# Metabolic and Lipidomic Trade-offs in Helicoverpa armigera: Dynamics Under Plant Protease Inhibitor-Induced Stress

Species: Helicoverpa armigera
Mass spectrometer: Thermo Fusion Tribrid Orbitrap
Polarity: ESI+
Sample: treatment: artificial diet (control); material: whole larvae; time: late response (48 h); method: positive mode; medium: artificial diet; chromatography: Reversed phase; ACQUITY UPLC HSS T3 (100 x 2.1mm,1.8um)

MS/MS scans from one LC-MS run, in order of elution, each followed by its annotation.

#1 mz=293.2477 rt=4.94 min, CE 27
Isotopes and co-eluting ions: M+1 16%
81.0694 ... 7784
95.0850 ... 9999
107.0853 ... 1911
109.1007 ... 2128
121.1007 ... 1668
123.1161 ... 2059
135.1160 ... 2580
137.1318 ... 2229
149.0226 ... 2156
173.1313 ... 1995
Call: C19H33O2+; most likely C19H32O2 as [M+H]+. No structure assigned. Likely class: Fatty Acyls. Confidence 0.91.
Peaks:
81.0694 C6H9+
95.0850 C7H11+
107.0853 C8H11+
109.1007 C8H13+
121.1007 C9H13+
123.1161 C9H15+
135.1160 C10H15+
137.1318 C10H17+

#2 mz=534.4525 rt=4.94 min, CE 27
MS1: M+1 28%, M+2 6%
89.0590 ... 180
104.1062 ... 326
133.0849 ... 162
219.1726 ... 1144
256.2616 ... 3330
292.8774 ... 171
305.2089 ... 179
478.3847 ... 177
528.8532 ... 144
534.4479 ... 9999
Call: Best ion formula, uncertain: C33H60NO4+. Confidence 0.52.
Peaks:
104.1062 C5H14NO+
219.1726 C15H23O+
256.2616 C16H34NO+
305.2089 C19H29O3+
478.3847 C29H52NO4+ (loss of C4H8)
534.4479 precursor

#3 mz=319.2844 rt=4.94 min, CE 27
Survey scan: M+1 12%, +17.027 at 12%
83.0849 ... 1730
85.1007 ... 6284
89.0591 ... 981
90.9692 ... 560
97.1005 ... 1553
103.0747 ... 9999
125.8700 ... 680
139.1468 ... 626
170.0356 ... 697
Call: C18H39O4+; most likely C18H38O4 as [M+H]+. No structure assigned. Likely class: Organooxygen compounds. Confidence 0.95.
Ranked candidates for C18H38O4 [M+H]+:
1-[2-[2-(2-methoxyethoxy)ethoxy]ethoxy]undecane, CCCCCCCCCCCOCCOCCOCCOC, p=0.11
something else, p=0.89
Peaks:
83.0849 C6H11+
85.1007 C6H13+
97.1005 C7H13+
103.0747 C5H11O2+
139.1468 C10H19+

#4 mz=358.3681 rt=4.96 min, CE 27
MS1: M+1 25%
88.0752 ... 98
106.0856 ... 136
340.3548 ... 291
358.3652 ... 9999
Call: The ion is C22H48NO2+. Confidence 1.00.
Peaks:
340.3548 C22H46NO+ (loss of H2O)
358.3652 precursor

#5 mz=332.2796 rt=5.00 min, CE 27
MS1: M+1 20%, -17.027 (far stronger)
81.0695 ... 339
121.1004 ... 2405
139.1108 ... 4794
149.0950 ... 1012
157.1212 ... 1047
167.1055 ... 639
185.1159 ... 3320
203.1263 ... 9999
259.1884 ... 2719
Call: The ion is C18H38NO4+. Likely class: Fatty Acyls. Confidence 1.00.
Peaks:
121.1004 C9H13+
139.1108 C9H15O+
149.0950 C10H13O+
157.1212 C9H17O2+
167.1055 C10H15O2+
203.1263 C10H19O4+
259.1884 C14H27O4+ (loss of C4H11N)

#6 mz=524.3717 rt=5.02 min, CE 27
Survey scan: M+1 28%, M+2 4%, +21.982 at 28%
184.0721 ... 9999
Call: The ion is C26H55NO7P+. Likely class: Glycerophospholipids. Confidence 1.00.
Peaks:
184.0721 C5H15NO4P+

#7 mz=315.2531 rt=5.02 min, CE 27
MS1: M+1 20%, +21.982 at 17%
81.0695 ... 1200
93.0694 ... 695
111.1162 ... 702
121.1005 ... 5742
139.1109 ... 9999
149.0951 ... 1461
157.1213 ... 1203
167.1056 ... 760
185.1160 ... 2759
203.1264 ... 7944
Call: [M+H]+ of Dibutyl sebacate (C18H34O4); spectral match. CCCCOC(=O)CCCCCCCCC(=O)OCCCC. Compound class: Lipids and lipid-like molecules > Fatty Acyls.
Peaks:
81.0695 C6H9+
93.0694 C7H9+
111.1162 C8H15+
121.1005 C9H13+
139.1109 C9H15O+
149.0951 C10H13O+
157.1213 C9H17O2+
167.1056 C10H15O2+
185.1160 C10H17O3+
203.1264 C10H19O4+

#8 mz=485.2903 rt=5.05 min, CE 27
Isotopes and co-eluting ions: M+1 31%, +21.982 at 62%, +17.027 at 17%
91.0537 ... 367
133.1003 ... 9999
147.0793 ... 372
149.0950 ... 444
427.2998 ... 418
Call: Level 3: C29H40O6 | [M+H]+ | CCCc1ccc(C2OC(C(O)CO)C3OC(c4ccc(CCC)cc4)OC(CCC)C3O2)cc1 or isomer. Class: Benzene and substituted derivatives.
Peaks:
91.0537 C7H7+
133.1003 C10H13+
147.0793 C10H11O+
149.0950 C10H13O+

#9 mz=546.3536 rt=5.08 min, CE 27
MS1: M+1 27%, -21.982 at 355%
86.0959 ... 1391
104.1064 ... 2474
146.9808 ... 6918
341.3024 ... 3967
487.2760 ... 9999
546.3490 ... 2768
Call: The ion is C26H54NNaO7P+. Likely class: Glycerophospholipids. Confidence 1.00.
Peaks:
86.0959 C5H12N+
104.1064 C5H14NO+
146.9808 C2H5NaO4P+
341.3024 C21H41O3+
487.2760 C23H45NaO7P+ (loss of C3H9N)
546.3490 precursor

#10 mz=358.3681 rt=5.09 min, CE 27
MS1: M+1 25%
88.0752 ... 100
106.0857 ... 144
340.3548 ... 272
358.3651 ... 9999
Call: The ion is C22H48NO2+. Confidence 1.00.
Peaks:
340.3548 C22H46NO+ (loss of H2O)
358.3651 precursor

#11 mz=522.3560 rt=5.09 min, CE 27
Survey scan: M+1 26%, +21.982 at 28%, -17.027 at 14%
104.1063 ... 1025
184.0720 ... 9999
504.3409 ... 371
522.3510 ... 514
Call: The ion is C26H53NO7P+. Likely class: Glycerophospholipids. Confidence 1.00.
Peaks:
104.1063 C5H14NO+
184.0720 C5H15NO4P+
522.3510 precursor

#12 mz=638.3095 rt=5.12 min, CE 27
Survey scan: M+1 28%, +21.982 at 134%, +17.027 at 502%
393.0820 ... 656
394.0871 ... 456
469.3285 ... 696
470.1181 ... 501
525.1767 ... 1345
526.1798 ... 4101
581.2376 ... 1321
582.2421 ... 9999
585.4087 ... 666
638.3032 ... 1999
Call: Level 4: C32H41FN7O6+.
Peaks:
393.0820 C19H13N4O6+
469.3285 C31H41N4+
470.1181 C20H17FN7O6+
526.1798 C24H25FN7O6+
581.2376 C28H32FN7O6+•
582.2421 C28H33FN7O6+ (loss of C4H8)
638.3032 precursor

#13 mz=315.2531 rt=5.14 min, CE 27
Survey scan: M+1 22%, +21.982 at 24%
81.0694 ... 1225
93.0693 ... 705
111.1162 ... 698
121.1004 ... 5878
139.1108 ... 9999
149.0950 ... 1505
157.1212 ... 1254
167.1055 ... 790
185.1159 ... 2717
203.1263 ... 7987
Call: Neutral formula C18H34O4 ([M+H]+); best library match Dibutyl sebacate, SMILES CCCCOC(=O)CCCCCCCCC(=O)OCCCC. (Lipids and lipid-like molecules / Fatty Acyls).
Peaks:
81.0694 C6H9+
93.0693 C7H9+
111.1162 C8H15+
121.1004 C9H13+
139.1108 C9H15O+
149.0950 C10H13O+
157.1212 C9H17O2+
167.1055 C10H15O2+
185.1159 C10H17O3+
203.1263 C10H19O4+

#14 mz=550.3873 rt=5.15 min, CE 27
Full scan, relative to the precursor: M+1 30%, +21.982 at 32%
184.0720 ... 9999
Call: The ion is C28H57NO7P+. Likely class: Glycerophospholipids. Confidence 1.00.
Peaks:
184.0720 C5H15NO4P+

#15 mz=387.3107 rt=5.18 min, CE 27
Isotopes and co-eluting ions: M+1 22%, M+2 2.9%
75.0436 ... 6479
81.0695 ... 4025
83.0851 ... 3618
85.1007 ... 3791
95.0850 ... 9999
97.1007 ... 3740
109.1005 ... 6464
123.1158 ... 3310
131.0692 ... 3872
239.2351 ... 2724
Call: The ion is C22H43O5+. Confidence 0.96.
Peaks:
75.0436 C3H7O2+
81.0695 C6H9+
83.0851 C6H11+
85.1007 C6H13+
95.0850 C7H11+
97.1007 C7H13+
109.1005 C8H13+
123.1158 C9H15+
131.0692 C6H11O3+
239.2351 C16H31O+

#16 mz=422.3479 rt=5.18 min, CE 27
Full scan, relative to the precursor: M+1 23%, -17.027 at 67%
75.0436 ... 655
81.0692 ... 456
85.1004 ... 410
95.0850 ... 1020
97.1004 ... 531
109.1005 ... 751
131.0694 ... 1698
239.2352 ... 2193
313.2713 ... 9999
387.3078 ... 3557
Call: C22H48NO6+; most likely C22H44O6 as [M+NH4]+. No structure assigned. Likely class: Glycerolipids. Confidence 1.00.
Ranked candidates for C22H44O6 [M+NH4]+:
[3-(2,3-dihydroxypropoxy)-2-hydroxypropyl] hexadecanoate, CCCCCCCCCCCCCCCC(=O)OCC(O)COCC(O)CO, p=0.44
CC(C)CCCCCCCCCCCCC(=O)OCC(O)COCC(O)CO, p=0.05
[2-(2,3-dihydroxypropoxy)-3-hydroxypropyl] hexadecanoate, CCCCCCCCCCCCCCCC(=O)OCC(CO)OCC(O)CO, p=0.04
CCCCCCCCCCCCCCCC(=O)OC(CO)COCC(O)CO (in silico), p=0.03
something else, p=0.44
Peaks:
75.0436 C3H7O2+
81.0692 C6H9+
85.1004 C6H13+
95.0850 C7H11+
97.1004 C7H13+
109.1005 C8H13+
131.0694 C6H11O3+
313.2713 C19H37O3+
387.3078 C22H43O5+ (loss of H2O + NH3)

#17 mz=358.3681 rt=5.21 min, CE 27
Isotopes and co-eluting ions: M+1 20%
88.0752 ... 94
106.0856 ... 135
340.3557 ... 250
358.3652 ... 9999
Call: The ion is C22H48NO2+. Confidence 1.00.
Peaks:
340.3557 C22H46NO+ (loss of H2O)
358.3652 precursor

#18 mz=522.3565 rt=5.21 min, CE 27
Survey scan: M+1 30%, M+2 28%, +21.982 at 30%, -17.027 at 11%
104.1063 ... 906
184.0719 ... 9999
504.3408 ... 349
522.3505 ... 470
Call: The ion is C26H53NO7P+. Likely class: Glycerophospholipids. Confidence 1.00.
Peaks:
104.1063 C5H14NO+
184.0719 C5H15NO4P+
522.3505 precursor

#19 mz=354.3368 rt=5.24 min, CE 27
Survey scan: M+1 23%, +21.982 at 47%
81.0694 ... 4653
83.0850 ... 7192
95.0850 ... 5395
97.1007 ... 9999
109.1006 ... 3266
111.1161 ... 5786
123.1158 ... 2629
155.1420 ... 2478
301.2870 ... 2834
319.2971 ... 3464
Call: The ion is C22H44NO2+. Confidence 0.96.
Peaks:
81.0694 C6H9+
83.0850 C6H11+
95.0850 C7H11+
97.1007 C7H13+
109.1006 C8H13+
111.1161 C8H15+
123.1158 C9H15+
155.1420 C10H19O+
301.2870 C22H37+ (loss of 2 H2O + NH3)
319.2971 C22H39O+ (loss of H2O + NH3)

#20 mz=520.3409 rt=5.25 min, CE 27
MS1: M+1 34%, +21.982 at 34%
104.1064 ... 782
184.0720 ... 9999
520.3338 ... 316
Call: Lipid: LPC 18:2 (C26H50NO7P, [M+H]+).
Peaks:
104.1064 C5H14NO+
184.0720 C5H15NO4P+
520.3338 precursor

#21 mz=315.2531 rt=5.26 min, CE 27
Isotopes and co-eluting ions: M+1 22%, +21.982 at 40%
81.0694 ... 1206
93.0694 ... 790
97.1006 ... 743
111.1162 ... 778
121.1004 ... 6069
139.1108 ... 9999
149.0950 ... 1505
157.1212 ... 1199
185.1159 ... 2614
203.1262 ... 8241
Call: Level 2: Dibutyl sebacate | C18H34O4 | [M+H]+ | CCCCOC(=O)CCCCCCCCC(=O)OCCCC. (Lipids and lipid-like molecules / Fatty Acyls).
Peaks:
81.0694 C6H9+
93.0694 C7H9+
97.1006 C7H13+
111.1162 C8H15+
121.1004 C9H13+
139.1108 C9H15O+
149.0950 C10H13O+
157.1212 C9H17O2+
185.1159 C10H17O3+
203.1262 C10H19O4+

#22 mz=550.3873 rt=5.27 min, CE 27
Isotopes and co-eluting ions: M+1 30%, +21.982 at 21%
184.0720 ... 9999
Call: [M+H]+ of LPC 20:1, C28H56NO7P. Confidence 0.98.
Peaks:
184.0720 C5H15NO4P+

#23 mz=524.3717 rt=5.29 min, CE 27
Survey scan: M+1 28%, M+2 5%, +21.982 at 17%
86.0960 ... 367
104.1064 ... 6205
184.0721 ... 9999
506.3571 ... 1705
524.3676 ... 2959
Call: Fragments are those of a lysophosphatidylcholine. Mass fits LPC 18:0, C26H54NO7P, as [M+H]+.
Peaks:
104.1064 C5H14NO+
184.0721 C5H15NO4P+
506.3571 C26H53NO6P+ (loss of H2O)
524.3676 precursor

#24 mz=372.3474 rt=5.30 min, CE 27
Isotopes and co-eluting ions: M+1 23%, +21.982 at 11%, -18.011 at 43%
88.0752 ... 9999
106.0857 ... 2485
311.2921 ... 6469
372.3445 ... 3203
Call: C22H46NO3+; most likely C22H45NO3 as [M+H]+. No structure assigned. Likely class: Fatty Acyls. Confidence 0.99.
Ranked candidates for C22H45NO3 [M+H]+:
N,N-bis(2-hydroxyethyl)octadecanamide, CCCCCCCCCCCCCCCCCC(=O)N(CCO)CCO, p=0.28
2-(2-hydroxyethylamino)ethyl octadecanoate, CCCCCCCCCCCCCCCCCC(=O)OCCNCCO, p=0.24
something else, p=0.48
Peaks:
88.0752 C4H10NO+
106.0857 C4H12NO2+
311.2921 C20H39O2+ (loss of C2H7NO)
372.3445 precursor

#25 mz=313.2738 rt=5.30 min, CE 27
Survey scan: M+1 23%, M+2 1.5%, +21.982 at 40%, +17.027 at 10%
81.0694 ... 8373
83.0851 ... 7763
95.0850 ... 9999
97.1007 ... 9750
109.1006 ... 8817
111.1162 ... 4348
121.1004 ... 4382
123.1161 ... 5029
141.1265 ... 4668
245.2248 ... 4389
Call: The ion is C19H37O3+. Likely class: Fatty Acyls. Confidence 0.99.
Peaks:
81.0694 C6H9+
83.0851 C6H11+
95.0850 C7H11+
97.1007 C7H13+
109.1006 C8H13+
111.1162 C8H15+
121.1004 C9H13+
123.1161 C9H15+
141.1265 C9H17O+
245.2248 C18H29+ (loss of CH8O3)

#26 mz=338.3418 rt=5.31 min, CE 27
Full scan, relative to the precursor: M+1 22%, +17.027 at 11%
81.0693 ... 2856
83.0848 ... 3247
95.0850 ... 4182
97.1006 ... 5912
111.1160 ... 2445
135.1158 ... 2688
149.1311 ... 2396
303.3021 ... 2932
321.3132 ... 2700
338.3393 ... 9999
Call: The ion is C22H44NO+. Likely class: Fatty Acyls. Confidence 1.00.
Peaks:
81.0693 C6H9+
83.0848 C6H11+
95.0850 C7H11+
97.1006 C7H13+
111.1160 C8H15+
135.1158 C10H15+
149.1311 C11H17+
303.3021 C22H39+ (loss of H2O + NH3)
321.3132 C22H41O+ (loss of NH3)
338.3393 precursor

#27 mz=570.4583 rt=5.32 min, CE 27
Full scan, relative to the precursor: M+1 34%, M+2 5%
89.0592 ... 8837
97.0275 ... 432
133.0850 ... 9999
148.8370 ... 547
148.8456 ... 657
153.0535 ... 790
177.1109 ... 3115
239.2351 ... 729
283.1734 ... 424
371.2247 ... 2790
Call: C29H64NO9+; most likely C29H60O9 as [M+NH4]+. No structure assigned. Likely class: Organooxygen compounds. Confidence 0.93.
Ranked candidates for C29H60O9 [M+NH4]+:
CCCCCCCCCCCC(C)OCCOCCOCCOCCOCCOCCOCCOCCO, p=0.26
CCCCCCCCCCCCCOCCOCCOCCOCCOCCOCCOCCOCCO, p=0.14
CCCCCCCCCCC(CC)OCCOCCOCCOCCOCCOCCOCCOCCO (in silico), p=0.04
CCCCCCC(CCCCCC)OCCOCCOCCOCCOCCOCCOCCOCCO (in silico), p=0.03
something else, p=0.53
Peaks:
89.0592 C4H9O2+
97.0275 C5H5O2+
133.0850 C6H13O3+
153.0535 C8H9O3+
177.1109 C8H17O4+
239.2351 C16H31O+
283.1734 C12H27O7+
371.2247 C16H35O9+

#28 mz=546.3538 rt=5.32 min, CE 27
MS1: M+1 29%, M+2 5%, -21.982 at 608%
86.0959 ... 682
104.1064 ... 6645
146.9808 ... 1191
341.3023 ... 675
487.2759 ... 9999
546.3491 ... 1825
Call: LPC 18:0, C26H54NO7P, [M+Na]+ (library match). Compound class: lysophosphatidylcholine.
Peaks:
104.1064 C5H14NO+
146.9808 C2H5NaO4P+
341.3023 C21H41O3+
487.2759 C23H45NaO7P+ (loss of C3H9N)
546.3491 precursor

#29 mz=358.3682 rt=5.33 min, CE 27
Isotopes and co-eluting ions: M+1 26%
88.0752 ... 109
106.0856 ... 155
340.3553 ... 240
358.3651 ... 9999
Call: The ion is C22H48NO2+. Confidence 1.00.
Peaks:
340.3553 C22H46NO+ (loss of H2O)
358.3651 precursor

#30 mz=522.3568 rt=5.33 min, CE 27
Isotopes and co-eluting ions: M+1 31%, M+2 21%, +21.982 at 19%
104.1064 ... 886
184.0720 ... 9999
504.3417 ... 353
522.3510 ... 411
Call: The ion is C26H53NO7P+. Likely class: Glycerophospholipids. Confidence 1.00.
Peaks:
104.1064 C5H14NO+
184.0720 C5H15NO4P+
522.3510 precursor
